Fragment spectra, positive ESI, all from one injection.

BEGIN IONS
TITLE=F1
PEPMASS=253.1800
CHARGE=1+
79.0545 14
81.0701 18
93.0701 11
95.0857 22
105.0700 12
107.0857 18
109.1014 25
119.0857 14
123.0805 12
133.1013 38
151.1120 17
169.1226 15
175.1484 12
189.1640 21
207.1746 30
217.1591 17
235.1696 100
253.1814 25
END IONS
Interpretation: C15H25O3+; most likely C15H24O3 as [M+H]+. No structure assigned. Observed at 9.1 min.
Peaks: 253.1814 C15H25O3+ precursor | 235.1696 C15H23O2+ (H2O lost) | 217.1591 C15H21O+ (2 H2O lost) | 207.1746 C14H23O+ (CH2O2 lost) | 189.1640 C14H21+ (CH2O2 + H2O lost) | 175.1484 C13H19+ (C2H6O3 lost) | 169.1226 C10H17O2+ (C5H8O lost) | 151.1120 C10H15O+ (C5H10O2 lost) | 123.0805 C8H11O+ (C7H14O2 lost) | 119.0857 C9H11+ (C6H14O3 lost) | 109.1014 C8H13+ (C7H12O3 lost) | 107.0857 C8H11+ (C7H14O3 lost) | 105.0700 C8H9+ (C7H16O3 lost) | 95.0857 C7H11+ (C8H14O3 lost) | 93.0701 C7H9+ (C8H16O3 lost) | 81.0701 C6H9+ (C9H16O3 lost) | 79.0545 C6H7+ (C9H18O3 lost)

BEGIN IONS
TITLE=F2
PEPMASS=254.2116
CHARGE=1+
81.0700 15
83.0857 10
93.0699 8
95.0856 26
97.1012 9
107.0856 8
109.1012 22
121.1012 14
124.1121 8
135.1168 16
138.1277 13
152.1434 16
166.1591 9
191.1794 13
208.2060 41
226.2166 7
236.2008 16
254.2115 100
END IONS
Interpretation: Composition C15H28NO2+; not identified further. Observed at 8.6 min.
Peaks: 254.2115 C15H28NO2+ precursor | 236.2008 C15H26NO+ (H2O lost) | 226.2166 C14H28NO+ (CO lost) | 208.2060 C14H26N+ (CH2O2 lost) | 191.1794 C14H23+ (CH5NO2 lost) | 166.1591 C11H20N+ (C4H8O2 lost) | 152.1434 C10H18N+ (C5H10O2 lost) | 138.1277 C9H16N+ (C6H12O2 lost) | 135.1168 C10H15+ (C5H13NO2 lost) | 124.1121 C8H14N+ (C7H14O2 lost) | 109.1012 C8H13+ (C7H15NO2 lost) | 107.0856 C8H11+ (C7H17NO2 lost) | 97.1012 C7H13+ (C8H15NO2 lost) | 95.0856 C7H11+ (C8H17NO2 lost) | 93.0699 C7H9+ (C8H19NO2 lost) | 83.0857 C6H11+ (C9H17NO2 lost) | 81.0700 C6H9+ (C9H19NO2 lost)

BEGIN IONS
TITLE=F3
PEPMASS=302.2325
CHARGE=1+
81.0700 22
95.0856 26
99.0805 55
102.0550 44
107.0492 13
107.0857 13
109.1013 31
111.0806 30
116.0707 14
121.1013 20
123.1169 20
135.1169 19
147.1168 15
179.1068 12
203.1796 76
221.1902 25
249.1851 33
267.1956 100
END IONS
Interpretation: Composition C16H32NO4+; not identified further. Observed at 8.6 min.
Peaks: 267.1956 C16H27O3+ (H2O + NH3 lost) | 249.1851 C16H25O2+ (2 H2O + NH3 lost) | 221.1902 C15H25O+ (CH7NO3 lost) | 203.1796 C15H23+ (CH9NO4 lost) | 147.1168 C11H15+ (C5H17NO4 lost) | 135.1169 C10H15+ (C6H17NO4 lost) | 123.1169 C9H15+ (C7H17NO4 lost) | 111.0806 C7H11O+ (C9H21NO3 lost) | 109.1013 C8H13+ (C8H19NO4 lost) | 107.0857 C8H11+ (C8H21NO4 lost) | 107.0492 C7H7O+ (C9H25NO3 lost) | 99.0805 C6H11O+ | 95.0856 C7H11+ | 81.0700 C6H9+

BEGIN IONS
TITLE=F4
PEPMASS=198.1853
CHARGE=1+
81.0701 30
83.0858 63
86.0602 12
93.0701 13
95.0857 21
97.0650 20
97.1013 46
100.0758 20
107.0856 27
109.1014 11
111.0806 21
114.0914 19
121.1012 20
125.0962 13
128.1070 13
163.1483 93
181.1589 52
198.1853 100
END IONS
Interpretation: Level 3: related to the [M+H-H2O]+ ion of 3-hydroxylauric acid, CCCCCCCCCC(O)CC(=O)O, with +HN -O (-0.9840 Da). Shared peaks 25, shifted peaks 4. That gives C12H24NO+. Reads as O replaced by NH (such as acid to amide). Observed at 8.9 min.
Peaks: 198.1853 C12H24NO+ precursor | 181.1589 C12H21O+ (NH3 lost) | 163.1483 C12H19+ (H2O + NH3 lost) | 128.1070 C7H14NO+ (C5H10 lost) | 125.0962 C8H13O+ (C4H11N lost) | 114.0914 C6H12NO+ (C6H12 lost) | 111.0806 C7H11O+ (C5H13N lost) | 109.1014 C8H13+ (C4H11NO lost) | 107.0856 C8H11+ (C4H13NO lost) | 100.0758 C5H10NO+ (C7H14 lost) | 97.1013 C7H13+ (C5H11NO lost) | 97.0650 C6H9O+ (C6H15N lost) | 95.0857 C7H11+ (C5H13NO lost) | 93.0701 C7H9+ (C5H15NO lost) | 86.0602 C4H8NO+ (C8H16 lost) | 83.0858 C6H11+ (C6H13NO lost) | 81.0701 C6H9+ (C6H15NO lost)

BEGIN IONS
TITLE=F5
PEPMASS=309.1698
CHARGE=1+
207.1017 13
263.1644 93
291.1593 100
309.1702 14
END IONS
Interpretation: C17H25O5+; most likely C17H24O5 as [M+H]+. No structure assigned. Observed at 9.2 min.
Peaks: 309.1702 C17H25O5+ precursor | 291.1593 C17H23O4+ (H2O lost) | 263.1644 C16H23O3+ (CH2O2 lost) | 207.1017 C12H15O3+ (C5H10O2 lost)

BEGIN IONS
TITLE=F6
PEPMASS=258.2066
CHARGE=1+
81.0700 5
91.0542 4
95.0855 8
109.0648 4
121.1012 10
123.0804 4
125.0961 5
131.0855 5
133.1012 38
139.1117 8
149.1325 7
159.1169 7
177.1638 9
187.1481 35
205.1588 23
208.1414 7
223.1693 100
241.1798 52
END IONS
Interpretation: Composition C14H28NO3+; not identified further. Observed at 9.2 min.
Peaks: 241.1798 C14H25O3+ (NH3 lost) | 223.1693 C14H23O2+ (H2O + NH3 lost) | 205.1588 C14H21O+ (2 H2O + NH3 lost) | 187.1481 C14H19+ (H9NO3 lost) | 177.1638 C13H21+ (CH7NO3 lost) | 159.1169 C12H15+ (C2H13NO3 lost) | 149.1325 C11H17+ (C3H11NO3 lost) | 139.1117 C9H15O+ (C5H13NO2 lost) | 131.0855 C10H11+ (C4H17NO3 lost) | 125.0961 C8H13O+ (C6H15NO2 lost) | 123.0804 C8H11O+ (C6H17NO2 lost) | 109.0648 C7H9O+ (C7H19NO2 lost) | 95.0855 C7H11+ (C7H17NO3 lost) | 91.0542 C7H7+ (C7H21NO3 lost) | 81.0700 C6H9+ (C8H19NO3 lost)

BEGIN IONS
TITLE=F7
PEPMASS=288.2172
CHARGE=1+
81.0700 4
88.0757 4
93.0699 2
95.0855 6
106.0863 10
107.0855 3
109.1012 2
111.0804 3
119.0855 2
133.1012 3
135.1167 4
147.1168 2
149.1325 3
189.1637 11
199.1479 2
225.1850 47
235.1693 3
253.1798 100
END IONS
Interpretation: Composition C15H30NO4+; not identified further. Observed at 8.4 min.
Peaks: 253.1798 C15H25O3+ (H2O + NH3 lost) | 225.1850 C14H25O2+ (CH5NO2 lost) | 189.1637 C14H21+ (CH9NO4 lost) | 135.1167 C10H15+ (C5H15NO4 lost) | 95.0855 C7H11+ (C8H19NO4 lost)

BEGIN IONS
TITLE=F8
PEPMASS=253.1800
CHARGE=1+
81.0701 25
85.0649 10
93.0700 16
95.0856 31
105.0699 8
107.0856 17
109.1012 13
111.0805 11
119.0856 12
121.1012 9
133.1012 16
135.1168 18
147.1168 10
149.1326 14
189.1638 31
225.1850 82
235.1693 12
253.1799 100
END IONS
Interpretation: Composition C15H25O3+; not identified further. Possibly an in-source product of F7. Observed at 8.4 min.
Peaks: 253.1799 C15H25O3+ precursor | 235.1693 C15H23O2+ (H2O lost) | 225.1850 C14H25O2+ (CO lost) | 189.1638 C14H21+ (CH2O2 + H2O lost) | 149.1326 C11H17+ (C4H8O3 lost) | 147.1168 C11H15+ (C4H10O3 lost) | 135.1168 C10H15+ (C5H10O3 lost) | 119.0856 C9H11+ (C6H14O3 lost) | 111.0805 C7H11O+ (C8H14O2 lost) | 109.1012 C8H13+ (C7H12O3 lost) | 107.0856 C8H11+ (C7H14O3 lost) | 105.0699 C8H9+ (C7H16O3 lost) | 95.0856 C7H11+ (C8H14O3 lost) | 93.0700 C7H9+ (C8H16O3 lost) | 85.0649 C5H9O+ (C10H16O2 lost) | 81.0701 C6H9+ (C9H16O3 lost)

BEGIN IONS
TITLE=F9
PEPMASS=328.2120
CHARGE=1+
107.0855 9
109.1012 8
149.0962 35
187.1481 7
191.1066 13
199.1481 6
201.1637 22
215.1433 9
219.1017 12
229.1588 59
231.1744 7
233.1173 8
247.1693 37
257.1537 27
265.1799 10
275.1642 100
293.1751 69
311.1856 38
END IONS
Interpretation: C17H30NO5+; most likely C17H26O5 as [M+NH4]+. No structure assigned. Observed at 9.0 min.
Peaks: 311.1856 C17H27O5+ (NH3 lost) | 293.1751 C17H25O4+ (H2O + NH3 lost) | 275.1642 C17H23O3+ (2 H2O + NH3 lost) | 265.1799 C16H25O3+ (CH5NO2 lost) | 257.1537 C17H21O2+ (H9NO3 lost) | 247.1693 C16H23O2+ (CH7NO3 lost) | 233.1173 C14H17O3+ (C3H13NO2 lost) | 231.1744 C16H23O+ (CH7NO4 lost) | 229.1588 C16H21O+ (CH9NO4 lost) | 215.1433 C15H19O+ (C2H11NO4 lost) | 201.1637 C15H21+ (C2H9NO5 lost) | 199.1481 C15H19+ (C2H11NO5 lost) | 187.1481 C14H19+ (C3H11NO5 lost) | 149.0962 C10H13O+ (C7H17NO4 lost) | 109.1012 C8H13+ | 107.0855 C8H11+

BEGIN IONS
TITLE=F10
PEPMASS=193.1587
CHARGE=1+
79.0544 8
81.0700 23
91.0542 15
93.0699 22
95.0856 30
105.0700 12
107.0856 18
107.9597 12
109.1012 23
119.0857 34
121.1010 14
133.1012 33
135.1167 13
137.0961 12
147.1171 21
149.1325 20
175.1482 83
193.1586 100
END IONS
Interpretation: Level 3: related to the [M+H-2H2O]+ ion of 12-Hydroxy lauric acid, O=C(O)CCCCCCCCCCCO, with +C (+12.0000 Da). 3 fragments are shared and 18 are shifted. Ion formula C13H21O+. The scaffold is a hypothesis. Observed at 8.5 min.
Peaks: 193.1586 C13H21O+ precursor | 175.1482 C13H19+ (H2O lost) | 149.1325 C11H17+ (C2H4O lost) | 147.1171 C11H15+ (C2H6O lost) | 137.0961 C9H13O+ (C4H8 lost) | 135.1167 C10H15+ (C3H6O lost) | 119.0857 C9H11+ (C4H10O lost) | 109.1012 C8H13+ (C5H8O lost) | 107.0856 C8H11+ (C5H10O lost) | 105.0700 C8H9+ (C5H12O lost) | 95.0856 C7H11+ (C6H10O lost) | 93.0699 C7H9+ (C6H12O lost) | 91.0542 C7H7+ (C6H14O lost) | 81.0700 C6H9+ (C7H12O lost) | 79.0544 C6H7+ (C7H14O lost)

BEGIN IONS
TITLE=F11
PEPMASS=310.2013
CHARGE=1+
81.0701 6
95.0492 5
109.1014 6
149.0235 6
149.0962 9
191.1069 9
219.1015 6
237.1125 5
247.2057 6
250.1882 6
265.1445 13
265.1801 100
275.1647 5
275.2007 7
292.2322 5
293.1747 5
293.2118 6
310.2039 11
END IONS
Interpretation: Composition C17H28NO4+; not identified further. Observed at 9.7 min.
Peaks: 310.2039 C17H28NO4+ precursor | 293.1747 C17H25O4+ (NH3 lost) | 275.1647 C17H23O3+ (H2O + NH3 lost) | 265.1801 C16H25O3+ (CH3NO lost) | 265.1445 C15H21O4+ (C2H7N lost) | 237.1125 C13H17O4+ (C4H11N lost) | 191.1069 C12H15O2+ (C5H13NO2 lost) | 149.0962 C10H13O+ (C7H15NO3 lost) | 149.0235 C8H5O3+ (C9H23NO lost) | 109.1014 C8H13+ | 95.0492 C6H7O+ | 81.0701 C6H9+

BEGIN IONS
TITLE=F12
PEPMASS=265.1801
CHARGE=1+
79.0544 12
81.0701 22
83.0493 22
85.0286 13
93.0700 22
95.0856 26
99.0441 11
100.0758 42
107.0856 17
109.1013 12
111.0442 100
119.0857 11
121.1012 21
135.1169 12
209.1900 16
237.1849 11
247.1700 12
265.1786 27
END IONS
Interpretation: Composition C16H25O3+; not identified further. Observed at 8.7 min.
Peaks: 265.1786 C16H25O3+ precursor | 247.1700 C16H23O2+ (H2O lost) | 237.1849 C15H25O2+ (CO lost) | 209.1900 C14H25O+ (C2O2 lost) | 135.1169 C10H15+ (C6H10O3 lost) | 119.0857 C9H11+ (C7H14O3 lost) | 111.0442 C6H7O2+ (C10H18O lost) | 109.1013 C8H13+ (C8H12O3 lost) | 107.0856 C8H11+ (C8H14O3 lost) | 99.0441 C5H7O2+ (C11H18O lost) | 95.0856 C7H11+ (C9H14O3 lost) | 93.0700 C7H9+ (C9H16O3 lost) | 85.0286 C4H5O2+ (C12H20O lost) | 83.0493 C5H7O+ (C11H18O2 lost) | 81.0701 C6H9+ (C10H16O3 lost) | 79.0544 C6H7+ (C10H18O3 lost)

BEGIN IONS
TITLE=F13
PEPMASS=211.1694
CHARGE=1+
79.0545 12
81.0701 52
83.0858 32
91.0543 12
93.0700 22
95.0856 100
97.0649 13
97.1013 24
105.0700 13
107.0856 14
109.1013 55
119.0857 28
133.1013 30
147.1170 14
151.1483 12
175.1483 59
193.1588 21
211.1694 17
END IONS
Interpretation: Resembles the [M+H-H2O]+ spectrum of 3-hydroxylauric acid (CCCCCCCCCC(O)CC(=O)O, m/z 199.1693); the precursor differs by +C. (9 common, 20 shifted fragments) That gives C13H23O2+. Treat the relationship as a lead only. Observed at 9.2 min.
Peaks: 211.1694 C13H23O2+ precursor | 193.1588 C13H21O+ (H2O lost) | 175.1483 C13H19+ (2 H2O lost) | 151.1483 C11H19+ (C2H4O2 lost) | 147.1170 C11H15+ (C2H8O2 lost) | 109.1013 C8H13+ (C5H10O2 lost) | 107.0856 C8H11+ (C5H12O2 lost) | 105.0700 C8H9+ (C5H14O2 lost) | 97.1013 C7H13+ (C6H10O2 lost) | 97.0649 C6H9O+ (C7H14O lost) | 95.0856 C7H11+ (C6H12O2 lost) | 93.0700 C7H9+ (C6H14O2 lost) | 91.0543 C7H7+ (C6H16O2 lost) | 83.0858 C6H11+ (C7H12O2 lost) | 81.0701 C6H9+ (C7H14O2 lost) | 79.0545 C6H7+ (C7H16O2 lost)

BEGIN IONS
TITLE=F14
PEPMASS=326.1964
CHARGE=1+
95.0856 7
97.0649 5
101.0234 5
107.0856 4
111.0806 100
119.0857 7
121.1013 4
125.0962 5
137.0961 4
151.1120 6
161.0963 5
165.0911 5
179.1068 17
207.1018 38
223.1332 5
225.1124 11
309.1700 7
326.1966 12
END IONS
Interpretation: Ion formula probably C17H28NO5+. Observed at 9.7 min.
Peaks: 326.1966 C17H28NO5+ precursor | 309.1700 C17H25O5+ (NH3 lost) | 225.1124 C12H17O4+ (C5H11NO lost) | 223.1332 C13H19O3+ (C4H9NO2 lost) | 207.1018 C12H15O3+ (C5H13NO2 lost) | 179.1068 C11H15O2+ (C6H13NO3 lost) | 165.0911 C10H13O2+ (C7H15NO3 lost) | 161.0963 C11H13O+ (C6H15NO4 lost) | 151.1120 C10H15O+ (C7H13NO4 lost) | 137.0961 C9H13O+ (C8H15NO4 lost) | 125.0962 C8H13O+ | 119.0857 C9H11+ | 111.0806 C7H11O+ | 107.0856 C8H11+ | 101.0234 C4H5O3+ | 97.0649 C6H9O+ | 95.0856 C7H11+

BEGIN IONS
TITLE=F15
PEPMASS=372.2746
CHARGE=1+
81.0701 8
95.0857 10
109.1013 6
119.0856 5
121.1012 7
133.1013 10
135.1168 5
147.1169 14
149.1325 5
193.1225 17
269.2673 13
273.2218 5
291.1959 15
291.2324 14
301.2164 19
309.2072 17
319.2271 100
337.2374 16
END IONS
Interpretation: C20H38NO5+; most likely C20H34O5 as [M+NH4]+. No structure assigned. Observed at 9.3 min.
Peaks: 337.2374 C20H33O4+ (H2O + NH3 lost) | 319.2271 C20H31O3+ (2 H2O + NH3 lost) | 309.2072 C18H29O4+ (C2H9NO lost) | 301.2164 C20H29O2+ (H9NO3 lost) | 291.2324 C19H31O2+ (CH7NO3 lost) | 291.1959 C18H27O3+ (C2H11NO2 lost) | 273.2218 C19H29O+ (CH9NO4 lost) | 193.1225 C12H17O2+ (C8H21NO3 lost) | 149.1325 C11H17+ | 147.1169 C11H15+ | 135.1168 C10H15+ | 119.0856 C9H11+ | 109.1013 C8H13+ | 95.0857 C7H11+ | 81.0701 C6H9+

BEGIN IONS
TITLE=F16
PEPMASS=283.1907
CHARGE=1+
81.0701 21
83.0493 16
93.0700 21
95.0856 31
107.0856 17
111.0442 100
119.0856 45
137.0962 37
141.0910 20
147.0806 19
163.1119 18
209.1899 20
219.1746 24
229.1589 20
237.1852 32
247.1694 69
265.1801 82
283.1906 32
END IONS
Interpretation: Composition C16H27O4+; not identified further. Observed at 8.7 min.
Peaks: 283.1906 C16H27O4+ precursor | 265.1801 C16H25O3+ (H2O lost) | 247.1694 C16H23O2+ (2 H2O lost) | 237.1852 C15H25O2+ (CH2O2 lost) | 229.1589 C16H21O+ (3 H2O lost) | 219.1746 C15H23O+ (CH2O2 + H2O lost) | 209.1899 C14H25O+ (C2H2O3 lost) | 163.1119 C11H15O+ (C5H12O3 lost) | 147.0806 C10H11O+ (C6H16O3 lost) | 141.0910 C8H13O2+ (C8H14O2 lost) | 137.0962 C9H13O+ (C7H14O3 lost) | 119.0856 C9H11+ (C7H16O4 lost) | 111.0442 C6H7O2+ (C10H20O2 lost) | 107.0856 C8H11+ (C8H16O4 lost) | 95.0856 C7H11+ (C9H16O4 lost) | 93.0700 C7H9+ (C9H18O4 lost) | 83.0493 C5H7O+ | 81.0701 C6H9+

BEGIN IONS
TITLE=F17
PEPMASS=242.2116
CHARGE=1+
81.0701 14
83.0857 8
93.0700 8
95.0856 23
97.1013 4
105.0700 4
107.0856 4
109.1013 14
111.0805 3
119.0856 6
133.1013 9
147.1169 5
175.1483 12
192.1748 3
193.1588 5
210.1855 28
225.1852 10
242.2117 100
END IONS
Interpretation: Composition C14H28NO2+; not identified further. Observed at 9.2 min.
Peaks: 242.2117 C14H28NO2+ precursor | 225.1852 C14H25O2+ (NH3 lost) | 210.1855 C13H24NO+ (CH4O lost) | 193.1588 C13H21O+ (CH7NO lost) | 192.1748 C13H22N+ (CH6O2 lost) | 175.1483 C13H19+ (CH9NO2 lost) | 147.1169 C11H15+ (C3H13NO2 lost) | 119.0856 C9H11+ (C5H17NO2 lost) | 111.0805 C7H11O+ (C7H17NO lost) | 109.1013 C8H13+ (C6H15NO2 lost) | 107.0856 C8H11+ (C6H17NO2 lost) | 105.0700 C8H9+ (C6H19NO2 lost) | 97.1013 C7H13+ (C7H15NO2 lost) | 95.0856 C7H11+ (C7H17NO2 lost) | 93.0700 C7H9+ (C7H19NO2 lost) | 83.0857 C6H11+ (C8H17NO2 lost) | 81.0701 C6H9+ (C8H19NO2 lost)

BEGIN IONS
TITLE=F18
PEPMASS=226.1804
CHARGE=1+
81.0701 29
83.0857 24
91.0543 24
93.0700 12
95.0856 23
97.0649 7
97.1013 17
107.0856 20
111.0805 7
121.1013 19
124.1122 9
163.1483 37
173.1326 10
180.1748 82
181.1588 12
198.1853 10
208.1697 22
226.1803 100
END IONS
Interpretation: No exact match. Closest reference: Brassylic acid, O=C(O)CCCCCCCCCCCC(=O)O ([M+H-H2O]+ 227.1642), shifted by -0.9840 (+HN -O). (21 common, 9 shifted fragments) That gives C13H24NO2+. Likely change: O replaced by NH (such as acid to amide). The link is tentative. Observed at 8.9 min.
Peaks: 226.1803 C13H24NO2+ precursor | 208.1697 C13H22NO+ (H2O lost) | 181.1588 C12H21O+ (CH3NO lost) | 180.1748 C12H22N+ (CH2O2 lost) | 173.1326 C13H17+ (2 H2O + NH3 lost) | 163.1483 C12H19+ (CH5NO2 lost) | 124.1122 C8H14N+ (C5H10O2 lost) | 111.0805 C7H11O+ (C6H13NO lost) | 107.0856 C8H11+ (C5H13NO2 lost) | 97.1013 C7H13+ (C6H11NO2 lost) | 97.0649 C6H9O+ (C7H15NO lost) | 95.0856 C7H11+ (C6H13NO2 lost) | 93.0700 C7H9+ (C6H15NO2 lost) | 91.0543 C7H7+ (C6H17NO2 lost) | 83.0857 C6H11+ (C7H13NO2 lost) | 81.0701 C6H9+ (C7H15NO2 lost)

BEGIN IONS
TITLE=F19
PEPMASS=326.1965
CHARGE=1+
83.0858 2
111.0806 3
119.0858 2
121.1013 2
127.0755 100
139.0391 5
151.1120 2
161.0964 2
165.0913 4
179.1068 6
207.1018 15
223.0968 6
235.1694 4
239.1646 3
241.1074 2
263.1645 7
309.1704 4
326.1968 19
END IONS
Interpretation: Composition C17H28NO5+; not identified further. Observed at 9.1 min.
Peaks: 326.1968 C17H28NO5+ precursor | 263.1645 C16H23O3+ (CH5NO2 lost) | 223.0968 C12H15O4+ (C5H13NO lost) | 207.1018 C12H15O3+ (C5H13NO2 lost) | 179.1068 C11H15O2+ (C6H13NO3 lost) | 165.0913 C10H13O2+ (C7H15NO3 lost) | 139.0391 C7H7O3+ (C10H21NO2 lost) | 127.0755 C7H11O2+ (C10H17NO3 lost)

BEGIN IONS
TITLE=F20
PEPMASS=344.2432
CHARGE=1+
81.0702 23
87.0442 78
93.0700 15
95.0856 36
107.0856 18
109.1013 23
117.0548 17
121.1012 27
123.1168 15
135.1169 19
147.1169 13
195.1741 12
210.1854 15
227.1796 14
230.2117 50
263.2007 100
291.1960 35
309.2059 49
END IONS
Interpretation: Composition C18H34NO5+; not identified further. Observed at 8.8 min.
Peaks: 309.2059 C18H29O4+ (H2O + NH3 lost) | 291.1960 C18H27O3+ (2 H2O + NH3 lost) | 263.2007 C17H27O2+ (CH7NO3 lost) | 230.2117 C13H28NO2+ (C5H6O3 lost) | 227.1796 C17H23+ (CH11NO5 lost) | 210.1854 C13H24NO+ (C5H10O4 lost) | 195.1741 C13H23O+ (C5H11NO4 lost) | 147.1169 C11H15+ (C7H19NO5 lost) | 135.1169 C10H15+ | 123.1168 C9H15+ | 117.0548 C5H9O3+ | 109.1013 C8H13+ | 107.0856 C8H11+ | 95.0856 C7H11+ | 93.0700 C7H9+ | 87.0442 C4H7O2+ | 81.0702 C6H9+

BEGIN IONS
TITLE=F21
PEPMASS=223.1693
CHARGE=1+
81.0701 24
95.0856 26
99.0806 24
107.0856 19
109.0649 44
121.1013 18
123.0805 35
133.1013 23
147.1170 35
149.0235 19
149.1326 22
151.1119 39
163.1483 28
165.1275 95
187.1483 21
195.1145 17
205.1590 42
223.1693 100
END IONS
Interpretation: Composition C14H23O2+; not identified further. Observed at 8.7 min.
Peaks: 223.1693 C14H23O2+ precursor | 205.1590 C14H21O+ (H2O lost) | 187.1483 C14H19+ (2 H2O lost) | 165.1275 C11H17O+ (C3H6O lost) | 163.1483 C12H19+ (C2H4O2 lost) | 151.1119 C10H15O+ (C4H8O lost) | 149.1326 C11H17+ (C3H6O2 lost) | 147.1170 C11H15+ (C3H8O2 lost) | 123.0805 C8H11O+ (C6H12O lost) | 109.0649 C7H9O+ (C7H14O lost) | 107.0856 C8H11+ (C6H12O2 lost) | 99.0806 C6H11O+ (C8H12O lost) | 95.0856 C7H11+ (C7H12O2 lost) | 81.0701 C6H9+ (C8H14O2 lost)

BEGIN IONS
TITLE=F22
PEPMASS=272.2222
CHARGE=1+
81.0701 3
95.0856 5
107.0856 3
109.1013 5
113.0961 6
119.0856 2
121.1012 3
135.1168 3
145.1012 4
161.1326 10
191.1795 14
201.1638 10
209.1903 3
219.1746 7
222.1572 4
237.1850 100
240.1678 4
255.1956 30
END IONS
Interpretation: C15H30NO3+; most likely C15H26O3 as [M+NH4]+. No structure assigned. Observed at 9.3 min.
Peaks: 255.1956 C15H27O3+ (NH3 lost) | 237.1850 C15H25O2+ (H2O + NH3 lost) | 219.1746 C15H23O+ (2 H2O + NH3 lost) | 201.1638 C15H21+ (H9NO3 lost) | 191.1795 C14H23+ (CH7NO3 lost) | 161.1326 C12H17+ (C3H13NO3 lost) | 145.1012 C11H13+ (C4H17NO3 lost) | 113.0961 C7H13O+ (C8H17NO2 lost) | 109.1013 C8H13+ (C7H17NO3 lost) | 95.0856 C7H11+ (C8H19NO3 lost)

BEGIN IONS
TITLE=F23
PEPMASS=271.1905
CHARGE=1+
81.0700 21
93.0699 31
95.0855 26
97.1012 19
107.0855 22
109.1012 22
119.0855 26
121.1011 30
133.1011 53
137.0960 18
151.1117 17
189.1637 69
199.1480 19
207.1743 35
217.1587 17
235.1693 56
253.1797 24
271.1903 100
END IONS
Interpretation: Composition C15H27O4+; not identified further. Observed at 9.2 min.
Peaks: 271.1903 C15H27O4+ precursor | 253.1797 C15H25O3+ (H2O lost) | 235.1693 C15H23O2+ (2 H2O lost) | 217.1587 C15H21O+ (3 H2O lost) | 207.1743 C14H23O+ (CH2O2 + H2O lost) | 199.1480 C15H19+ (H8O4 lost) | 189.1637 C14H21+ (CH6O4 lost) | 151.1117 C10H15O+ (C5H12O3 lost) | 137.0960 C9H13O+ (C6H14O3 lost) | 119.0855 C9H11+ (C6H16O4 lost) | 109.1012 C8H13+ (C7H14O4 lost) | 107.0855 C8H11+ (C7H16O4 lost) | 97.1012 C7H13+ (C8H14O4 lost) | 95.0855 C7H11+ (C8H16O4 lost) | 93.0699 C7H9+ (C8H18O4 lost) | 81.0700 C6H9+ (C9H18O4 lost)

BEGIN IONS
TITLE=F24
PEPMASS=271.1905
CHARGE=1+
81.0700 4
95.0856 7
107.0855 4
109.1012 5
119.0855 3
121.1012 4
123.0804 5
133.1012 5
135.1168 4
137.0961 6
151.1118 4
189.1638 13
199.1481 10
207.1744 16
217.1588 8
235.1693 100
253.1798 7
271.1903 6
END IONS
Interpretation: Composition C15H27O4+; not identified further. Observed at 8.8 min.
Peaks: 271.1903 C15H27O4+ precursor | 253.1798 C15H25O3+ (H2O lost) | 235.1693 C15H23O2+ (2 H2O lost) | 217.1588 C15H21O+ (3 H2O lost) | 207.1744 C14H23O+ (CH2O2 + H2O lost) | 199.1481 C15H19+ (H8O4 lost) | 189.1638 C14H21+ (CH6O4 lost) | 151.1118 C10H15O+ (C5H12O3 lost) | 137.0961 C9H13O+ (C6H14O3 lost) | 135.1168 C10H15+ (C5H12O4 lost) | 123.0804 C8H11O+ (C7H16O3 lost) | 109.1012 C8H13+ (C7H14O4 lost) | 95.0856 C7H11+ (C8H16O4 lost)

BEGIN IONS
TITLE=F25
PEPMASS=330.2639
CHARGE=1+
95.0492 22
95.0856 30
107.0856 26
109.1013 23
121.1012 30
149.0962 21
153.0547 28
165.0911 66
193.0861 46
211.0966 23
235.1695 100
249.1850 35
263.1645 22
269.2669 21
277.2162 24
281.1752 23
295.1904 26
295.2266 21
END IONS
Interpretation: C18H36NO4+; most likely C18H32O4 as [M+NH4]+. No structure assigned. Observed at 9.3 min.
Peaks: 295.2266 C18H31O3+ (H2O + NH3 lost) | 277.2162 C18H29O2+ (2 H2O + NH3 lost) | 249.1850 C16H25O2+ (C2H11NO2 lost) | 235.1695 C15H23O2+ (C3H13NO2 lost) | 165.0911 C10H13O2+ (C8H23NO2 lost) | 153.0547 C8H9O3+ (C10H27NO lost) | 149.0962 C10H13O+ (C8H23NO3 lost) | 109.1013 C8H13+ | 107.0856 C8H11+ | 95.0856 C7H11+ | 95.0492 C6H7O+

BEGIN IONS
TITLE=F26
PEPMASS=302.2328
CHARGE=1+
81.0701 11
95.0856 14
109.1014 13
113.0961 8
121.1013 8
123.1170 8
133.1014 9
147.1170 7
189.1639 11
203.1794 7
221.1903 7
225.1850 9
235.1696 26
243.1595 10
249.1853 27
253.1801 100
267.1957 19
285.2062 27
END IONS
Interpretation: Composition C16H32NO4+; not identified further. Observed at 9.5 min.
Peaks: 285.2062 C16H29O4+ (NH3 lost) | 267.1957 C16H27O3+ (H2O + NH3 lost) | 253.1801 C15H25O3+ (CH7NO lost) | 249.1853 C16H25O2+ (2 H2O + NH3 lost) | 243.1595 C13H23O4+ (C3H9N lost) | 235.1696 C15H23O2+ (CH9NO2 lost) | 225.1850 C14H25O2+ (C2H7NO2 lost) | 221.1903 C15H25O+ (CH7NO3 lost) | 203.1794 C15H23+ (CH9NO4 lost) | 189.1639 C14H21+ (C2H11NO4 lost) | 147.1170 C11H15+ (C5H17NO4 lost) | 123.1170 C9H15+ (C7H17NO4 lost) | 113.0961 C7H13O+ (C9H19NO3 lost) | 109.1014 C8H13+ (C8H19NO4 lost) | 95.0856 C7H11+ | 81.0701 C6H9+

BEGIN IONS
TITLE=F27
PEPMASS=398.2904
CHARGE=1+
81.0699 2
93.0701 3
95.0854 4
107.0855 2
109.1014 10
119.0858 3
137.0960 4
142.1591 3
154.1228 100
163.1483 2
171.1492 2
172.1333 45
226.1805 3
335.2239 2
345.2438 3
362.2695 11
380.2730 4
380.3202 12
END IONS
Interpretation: C22H40NO5+; most likely C22H39NO5 as [M+H]+. No structure assigned. Class: Fatty Acyls. Observed at 9.2 min.
Candidates for C22H39NO5 [M+H]+, with the chance of each: 10% O=C(O)CCCCCCCCCCCC(=O)NCC1(CC(=O)O)CCCCC1 (in silico) | 90% not listed
Peaks: 362.2695 C22H36NO3+ (2 H2O lost) | 172.1333 C9H18NO2+ | 154.1228 C9H16NO+ | 109.1014 C8H13+ | 95.0854 C7H11+

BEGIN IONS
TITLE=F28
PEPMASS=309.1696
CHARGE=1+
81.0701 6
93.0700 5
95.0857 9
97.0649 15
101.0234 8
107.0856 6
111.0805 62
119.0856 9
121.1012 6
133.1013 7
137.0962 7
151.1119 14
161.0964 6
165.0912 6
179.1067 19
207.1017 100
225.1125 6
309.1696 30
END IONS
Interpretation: Composition C17H25O5+; not identified further. Observed at 9.7 min.
Peaks: 309.1696 C17H25O5+ precursor | 225.1125 C12H17O4+ (C5H8O lost) | 207.1017 C12H15O3+ (C5H10O2 lost) | 179.1067 C11H15O2+ (C6H10O3 lost) | 165.0912 C10H13O2+ (C7H12O3 lost) | 161.0964 C11H13O+ (C6H12O4 lost) | 151.1119 C10H15O+ (C7H10O4 lost) | 137.0962 C9H13O+ (C8H12O4 lost) | 119.0856 C9H11+ (C8H14O5 lost) | 111.0805 C7H11O+ (C10H14O4 lost) | 107.0856 C8H11+ | 101.0234 C4H5O3+ | 97.0649 C6H9O+ | 95.0857 C7H11+ | 93.0700 C7H9+ | 81.0701 C6H9+

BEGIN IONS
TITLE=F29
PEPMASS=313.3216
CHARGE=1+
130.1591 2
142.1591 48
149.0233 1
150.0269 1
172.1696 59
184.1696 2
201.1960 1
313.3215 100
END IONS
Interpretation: C19H41N2O+; most likely C19H40N2O as [M+H]+. No structure assigned. Observed at 9.1 min.
Candidates for C19H40N2O [M+H]+, with the chance of each: 10% CCCCCCCCNCCC(=O)NCCCCCCCC (in silico) | 90% not listed
Peaks: 313.3215 C19H41N2O+ precursor | 172.1696 C10H22NO+ (C9H19N lost) | 142.1591 C9H20N+ (C10H21NO lost)

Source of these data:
Source given for the study: Ocean Environmental Samples
Acquired on: Q Exactive
Method: Q Exactive LC-MS
Title: 220420 PlumesBlooms EnvMetabOrbi
